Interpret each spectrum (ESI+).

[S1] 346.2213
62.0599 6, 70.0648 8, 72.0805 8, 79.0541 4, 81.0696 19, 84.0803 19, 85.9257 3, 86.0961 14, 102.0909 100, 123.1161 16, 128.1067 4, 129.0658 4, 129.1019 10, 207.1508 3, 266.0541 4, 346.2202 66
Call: Ion C17H32NO6+, likely [M+H]+ of C17H31NO6; structure open. RT = 196 s.
Candidates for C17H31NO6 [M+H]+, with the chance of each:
- CC1(C)CC(OC(=O)CCC(=O)OCCO)CC(C)(C)N1CCO (in silico) 0.16
- CC1(C)CC(OCCOC(=O)CCC(=O)O)CC(C)(C)N1CCO (in silico) 0.05
- other 0.79
Peaks:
- 346.2202 C17H32NO6+ (precursor)
- 123.1161 C9H15+
- 102.0909 C5H12NO+
- 86.0961 C5H12N+
- 84.0803 C5H10N+
- 81.0696 C6H9+
- 79.0541 C6H7+
- 72.0805 C4H10N+
- 70.0648 C4H8N+
- 62.0599 C2H8NO+

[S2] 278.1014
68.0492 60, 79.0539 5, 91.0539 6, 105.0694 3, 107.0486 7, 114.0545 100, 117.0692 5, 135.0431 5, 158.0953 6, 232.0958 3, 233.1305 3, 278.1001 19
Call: Ion C14H16NO5+, likely [M+H]+ of C14H15NO5; structure open. RT = 188 s.
Peaks:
- 278.1001 C14H16NO5+ (precursor)
- 158.0953 C11H12N+
- 135.0431 C8H7O2+
- 117.0692 C9H9+
- 114.0545 C5H8NO2+
- 107.0486 C7H7O+
- 91.0539 C7H7+
- 79.0539 C6H7+
- 68.0492 C4H6N+

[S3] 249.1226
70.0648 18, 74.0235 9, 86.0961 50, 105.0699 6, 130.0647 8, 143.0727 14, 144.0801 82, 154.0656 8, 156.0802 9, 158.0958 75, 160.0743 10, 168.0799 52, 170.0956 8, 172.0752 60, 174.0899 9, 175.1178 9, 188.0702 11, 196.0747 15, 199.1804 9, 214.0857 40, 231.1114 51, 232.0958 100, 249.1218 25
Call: Composition C13H17N2O3+; not identified further. RT = 190 s.
Candidates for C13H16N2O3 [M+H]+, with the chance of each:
- 2-amino-3-[2-(2-hydroxyethyl)-1H-indol-3-yl]propanoic acid, NC(Cc1c(CCO)[nH]c2ccccc12)C(=O)O 0.20
- other 0.80
Peaks:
- 249.1218 C13H17N2O3+ (precursor)
- 232.0958 C13H14NO3+ loss of NH3
- 231.1114 C13H15N2O2+ loss of H2O
- 214.0857 C13H12NO2+ loss of H2O + NH3
- 196.0747 C13H10NO+ loss of 2 H2O + NH3
- 188.0702 C11H10NO2+ loss of C2H7NO
- 174.0899 C11H12NO+ loss of C2H5NO2
- 172.0752 C11H10NO+ loss of C2H7NO2
- 170.0956 C12H12N+ loss of CH5NO3
- 168.0799 C12H10N+ loss of CH7NO3
- 160.0743 C10H10NO+ loss of C3H7NO2
- 158.0958 C11H12N+ loss of C2H5NO3
- 156.0802 C11H10N+ loss of C2H7NO3
- 144.0801 C10H10N+
- 143.0727 C10H9N+•
- 130.0647 C9H8N+
- 105.0699 C8H9+
- 86.0961 C5H12N+
- 74.0235 C2H4NO2+
- 70.0648 C4H8N+

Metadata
Source: Mus musculus
Mass spectrometer: Q Exactive
Project: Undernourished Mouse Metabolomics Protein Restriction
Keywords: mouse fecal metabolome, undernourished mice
